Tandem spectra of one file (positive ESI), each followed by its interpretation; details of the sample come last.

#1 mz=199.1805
ms2 = [(55.055,2),(63.035,1),(69.070,2),(72.045,6,"C3H6NO+"),(74.097,100,"C4H12N+"),(83.086,6,"C6H11+"),(100.076,27,"C5H10NO+"),(199.181,25,"C11H23N2O+ precursor")]
Identity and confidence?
Likely formula C11H22N2O ([M+H]+, ion C11H23N2O+). Confidence 0.96. RT 13.4 min.
Ranked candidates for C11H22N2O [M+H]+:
0.20 3-cyclohexyl-1,1-diethylurea, CCN(CC)C(=O)NC1CCCCC1
0.80 not listed

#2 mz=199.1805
ms2 = [(55.055,3),(65.882,1),(72.045,7,"C3H6NO+"),(74.097,100,"C4H12N+"),(83.086,6,"C6H11+"),(100.076,27,"C5H10NO+"),(117.102,2),(167.042,1),(199.181,25,"C11H23N2O+ precursor")]
Which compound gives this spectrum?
Likely formula C11H22N2O ([M+H]+, ion C11H23N2O+). Confidence 0.96. RT 13.2 min.
Ranked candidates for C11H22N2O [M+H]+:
0.20 3-cyclohexyl-1,1-diethylurea, CCN(CC)C(=O)NC1CCCCC1
0.80 not listed

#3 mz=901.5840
ms2 = [(457.237,4),(459.212,9,"C36H27+"),(475.210,21),(476.222,4),(485.234,30),(486.201,8),(500.221,4),(502.238,4,"C34H32NO3+"),(503.244,26),(513.230,4,"C33H29N4O2+"),(515.244,33),(521.256,7,"C32H33N4O3+"),(531.239,79,"C33H31N4O3+"),(541.225,6),(548.243,5,"C35H34NO5+"),(549.249,14),(559.234,40,"C34H31N4O4+"),(563.265,91,"C34H35N4O4+"),(590.251,5),(591.260,100,"C35H35N4O5+"),(622.278,10),(623.287,37,"C36H39N4O6+")]
What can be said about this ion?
Likely formula C56H76N4O6 ([M+H]+, ion C56H77N4O6+). Class: Tetrapyrroles and derivatives. Confidence 0.94. RT 13.3 min.

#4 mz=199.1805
ms2 = [(51.069,1),(55.055,2),(72.045,7,"C3H6NO+"),(74.097,100,"C4H12N+"),(83.086,7,"C6H11+"),(100.076,34,"C5H10NO+"),(117.103,2),(199.180,26,"C11H23N2O+ precursor")]
What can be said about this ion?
Likely formula C11H22N2O ([M+H]+, ion C11H23N2O+). Class: Organic carbonic acids and derivatives. Confidence 0.96. RT 13.6 min.
Ranked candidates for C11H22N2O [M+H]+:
0.20 3-cyclohexyl-1,1-diethylurea, CCN(CC)C(=O)NC1CCCCC1
0.80 not listed

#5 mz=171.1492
ms2 = [(55.055,9,"C4H7+"),(63.044,1),(69.070,2),(72.045,91,"C3H6NO+"),(76.957,1),(83.086,29,"C6H11+"),(89.071,100,"C3H9N2O+"),(94.060,1),(132.879,1),(140.994,1),(155.931,1),(171.149,93,"C9H19N2O+ precursor")]
Which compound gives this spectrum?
Likely formula C9H18N2O ([M+H]+, ion C9H19N2O+). Confidence 0.90. RT 13.5 min.
Ranked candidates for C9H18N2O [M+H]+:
0.28 3-Cyclohexyl-1,1-dimethylurea, CN(C)C(=O)NC1CCCCC1
0.72 not listed

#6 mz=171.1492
ms2 = [(55.055,10,"C4H7+"),(72.045,84,"C3H6NO+"),(83.086,23,"C6H11+"),(89.071,100,"C3H9N2O+"),(171.149,91,"C9H19N2O+ precursor")]
Identity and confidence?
Likely formula C9H18N2O ([M+H]+, ion C9H19N2O+). Confidence 0.91. RT 13.4 min.
Ranked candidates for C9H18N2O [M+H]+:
0.28 3-Cyclohexyl-1,1-dimethylurea, CN(C)C(=O)NC1CCCCC1
0.72 not listed

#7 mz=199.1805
ms2 = [(55.055,2),(72.045,7,"C3H6NO+"),(74.097,100,"C4H12N+"),(83.086,4,"C6H11+"),(100.076,29,"C5H10NO+"),(117.102,2),(199.181,24,"C11H23N2O+ precursor")]
Which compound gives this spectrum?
Likely formula C11H22N2O ([M+H]+, ion C11H23N2O+). Confidence 0.96. RT 13.3 min.
Ranked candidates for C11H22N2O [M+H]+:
0.20 3-cyclohexyl-1,1-diethylurea, CCN(CC)C(=O)NC1CCCCC1
0.80 not listed

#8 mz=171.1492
ms2 = [(55.055,8,"C4H7+"),(69.070,1),(72.045,88,"C3H6NO+"),(83.086,25,"C6H11+"),(89.071,100,"C3H9N2O+"),(113.875,1),(171.149,89,"C9H19N2O+ precursor")]
Which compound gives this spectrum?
Likely formula C9H18N2O ([M+H]+, ion C9H19N2O+). Confidence 0.91. RT 13.3 min.
Ranked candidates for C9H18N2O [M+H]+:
0.28 3-Cyclohexyl-1,1-dimethylurea, CN(C)C(=O)NC1CCCCC1
0.72 not listed

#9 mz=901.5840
ms2 = [(457.239,4),(459.217,6,"C29H31O5+"),(475.210,17,"C27H29N3O5+•"),(485.233,20),(486.200,8),(489.230,3),(502.237,3),(503.245,16),(513.229,4),(515.245,25),(521.252,6),(531.239,66,"C33H31N4O3+"),(541.220,4),(548.242,5),(549.249,11,"C33H33N4O4+"),(559.235,36,"C34H31N4O4+"),(563.265,75,"C34H35N4O4+"),(590.251,4),(591.260,100,"C35H35N4O5+"),(622.277,11),(623.287,35,"C36H39N4O6+"),(901.578,3,"C56H77N4O6+ precursor")]
Identity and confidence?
Likely formula C56H76N4O6 ([M+H]+, ion C56H77N4O6+). Class: Tetrapyrroles and derivatives. Confidence 0.94. RT 13.2 min.

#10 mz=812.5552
ms2 = [(57.034,7,"C3H5O+"),(57.071,42,"C4H9+"),(67.055,9,"C5H7+"),(69.071,7,"C5H9+"),(71.086,35,"C5H11+"),(81.070,18,"C6H9+"),(83.086,15,"C6H11+"),(85.102,19,"C6H13+"),(95.086,26,"C7H11+"),(97.102,13,"C7H13+"),(109.029,6,"C6H5O2+"),(109.101,16,"C8H13+"),(115.965,5),(121.972,6,"CNO6+"),(123.118,7,"C9H15+"),(134.029,5),(191.002,12,"C6H7O5S+"),(239.237,19,"C16H31O+"),(303.318,8),(313.273,100,"C19H37O3+"),(551.502,30),(580.156,6)]
What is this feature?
Level 3: SQDG 16:0_16:0 | C41H78O12S | [M+NH4]+. The spectrum gives chain length, not branching or attachment site. RT 13.6 min.

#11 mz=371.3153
ms2 = [(55.055,10,"C4H7+"),(57.071,29,"C4H9+ from *CCCC"),(59.050,2),(71.086,37,"C5H11+"),(73.047,13),(83.050,15,"C5H7O+"),(91.058,24),(101.060,75,"C5H9O2+"),(111.044,63,"C6H7O2+"),(129.055,100,"C6H9O3+"),(147.065,56,"C6H11O4+"),(169.036,1),(217.991,5),(268.978,3),(285.009,14),(299.061,2),(303.332,1),(355.069,1)]
Identity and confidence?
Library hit: Di(2-ethylhexyl) adipate; C22H42O4; [M+H]+; CCCCC(CC)COC(=O)CCCCC(=O)OCC(CC)CCCC. No standard was run, so an isomer is possible. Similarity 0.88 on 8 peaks. RT 13.6 min.

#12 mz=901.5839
ms2 = [(219.908,4),(459.217,6,"C29H31O5+"),(475.211,19,"C27H29N3O5+•"),(485.234,26),(486.202,7),(487.246,4),(489.224,3),(502.239,4),(503.244,20),(513.229,4),(515.244,29,"C32H35O6+"),(521.252,5),(531.239,79,"C33H31N4O3+"),(541.225,5),(548.238,4),(549.251,12,"C33H33N4O4+"),(559.234,38,"C34H31N4O4+"),(563.265,79,"C34H35N4O4+"),(590.250,5),(591.260,100,"C35H35N4O5+"),(622.283,9),(623.286,38,"C36H39N4O6+")]
Annotation?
Likely formula C56H76N4O6 ([M+H]+, ion C56H77N4O6+). Class: Tetrapyrroles and derivatives. Confidence 0.94. RT 13.7 min.

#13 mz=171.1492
ms2 = [(55.055,10,"C4H7+"),(56.958,1),(57.020,1),(67.921,1),(72.045,82,"C3H6NO+"),(83.086,23,"C6H11+"),(89.071,100,"C3H9N2O+"),(92.056,1),(171.149,91,"C9H19N2O+ precursor")]
Annotation?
Likely formula C9H18N2O ([M+H]+, ion C9H19N2O+). Confidence 0.91. RT 13.5 min.
Ranked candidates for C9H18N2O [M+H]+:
0.28 3-Cyclohexyl-1,1-dimethylurea, CN(C)C(=O)NC1CCCCC1
0.72 not listed

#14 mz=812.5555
ms2 = [(57.070,35,"C4H9+"),(67.055,7,"C5H7+"),(69.071,6,"C5H9+"),(71.086,33,"C5H11+"),(81.070,17,"C6H9+"),(83.086,13,"C6H11+"),(85.102,25,"C6H13+"),(95.086,27,"C7H11+"),(97.101,6,"C7H13+"),(109.101,14,"C8H13+"),(123.117,6,"C9H15+"),(140.096,4),(191.001,8,"C6H7O5S+"),(222.805,8),(239.237,23,"C16H31O+"),(313.273,100),(366.732,4),(539.285,6),(551.505,22,"C35H67O4+"),(586.310,5)]
What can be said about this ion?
sulfoquinovosyldiacylglycerol; SQDG 16:0_16:0; C41H78O12S; [M+NH4]+. RT 13.2 min.

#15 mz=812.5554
ms2 = [(57.071,37,"C4H9+"),(67.055,8,"C5H7+"),(69.070,11,"C5H9+"),(71.086,35,"C5H11+"),(81.070,20,"C6H9+"),(83.086,17,"C6H11+"),(85.101,16,"C6H13+"),(95.086,29,"C7H11+"),(97.101,10,"C7H13+"),(109.028,5,"C6H5O2+"),(109.101,17,"C8H13+"),(191.000,11),(196.174,7),(239.237,26,"C16H31O+"),(257.247,8),(303.336,17),(313.273,100),(413.882,6),(551.502,28)]
What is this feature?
Level 3: SQDG 16:0_16:0 | C41H78O12S | [M+NH4]+. Branching and the place of the chain on the backbone are not determined. RT 13.4 min.

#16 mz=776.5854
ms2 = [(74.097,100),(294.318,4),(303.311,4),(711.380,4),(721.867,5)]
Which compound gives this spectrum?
Unassigned. RT 13.2 min.

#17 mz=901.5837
ms2 = [(69.070,4,"C5H9+"),(303.339,5),(457.241,4),(459.214,7),(475.212,20,"C29H31O6+"),(476.221,4),(485.234,25),(486.201,8),(502.236,4),(503.244,23,"C31H35O6+"),(515.244,32),(521.253,5),(531.239,82,"C33H31N4O3+"),(541.221,6),(548.241,5),(549.250,13,"C33H33N4O4+"),(559.234,42,"C34H31N4O4+"),(563.265,91),(590.251,4),(591.260,100,"C35H35N4O5+"),(622.282,10,"C36H38N4O6+•"),(623.287,36,"C36H39N4O6+")]
Which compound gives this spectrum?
Likely formula C56H76N4O6 ([M+H]+, ion C56H77N4O6+). Confidence 0.94. RT 13.4 min.

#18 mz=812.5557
ms2 = [(57.034,8,"C3H5O+"),(57.071,39,"C4H9+"),(67.055,11,"C5H7+"),(69.071,7,"C5H9+"),(71.086,32,"C5H11+"),(74.097,6,"C4H12N+"),(81.070,14,"C6H9+"),(83.086,15,"C6H11+"),(85.102,25,"C6H13+"),(95.086,24,"C7H11+"),(97.101,11,"C7H13+"),(109.101,13,"C8H13+"),(123.117,8,"C9H15+"),(191.001,10,"C6H7O5S+"),(222.797,9),(239.237,18,"C16H31O+"),(313.274,100,"C19H37O3+"),(536.205,7),(551.504,28,"C35H67O4+"),(551.587,6),(605.609,6),(629.173,7)]
Which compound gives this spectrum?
Lipid: SQDG 16:0_16:0 (C41H78O12S, [M+NH4]+). RT 13.3 min.

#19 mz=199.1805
ms2 = [(55.055,2),(58.887,1),(69.070,2),(72.045,6,"C3H6NO+"),(74.097,100,"C4H12N+"),(83.086,8,"C6H11+"),(83.931,1),(100.076,31,"C5H10NO+"),(117.103,2),(199.181,27,"C11H23N2O+ precursor")]
What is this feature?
Likely formula C11H22N2O ([M+H]+, ion C11H23N2O+). Class: Organic carbonic acids and derivatives. Confidence 0.96. RT 13.5 min.
Ranked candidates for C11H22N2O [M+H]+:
0.20 3-cyclohexyl-1,1-diethylurea, CCN(CC)C(=O)NC1CCCCC1
0.80 not listed

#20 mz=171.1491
ms2 = [(55.055,10,"C4H7+"),(61.947,1),(69.070,1),(72.045,90,"C3H6NO+"),(75.038,1),(83.086,27,"C6H11+"),(87.974,1),(89.071,100,"C3H9N2O+"),(93.053,1),(120.120,1),(171.149,90,"C9H19N2O+ precursor")]
Which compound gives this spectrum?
Likely formula C9H18N2O ([M+H]+, ion C9H19N2O+). Confidence 0.90. RT 13.6 min.
Ranked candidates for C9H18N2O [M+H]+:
0.28 3-Cyclohexyl-1,1-dimethylurea, CN(C)C(=O)NC1CCCCC1
0.72 not listed

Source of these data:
Species: Scytonema hofmannii PCC 7110
Instrument: Q Exactive HF
Study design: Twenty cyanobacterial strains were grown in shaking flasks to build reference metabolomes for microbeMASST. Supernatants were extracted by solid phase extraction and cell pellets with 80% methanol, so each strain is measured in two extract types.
Material: culture supernatant
Extract: solid phase extraction
Setting: shaking flask culture
Data set: Non-targeted metabolomics with extracts of 20 cyanobacterial strains - contribution to microbeMASST
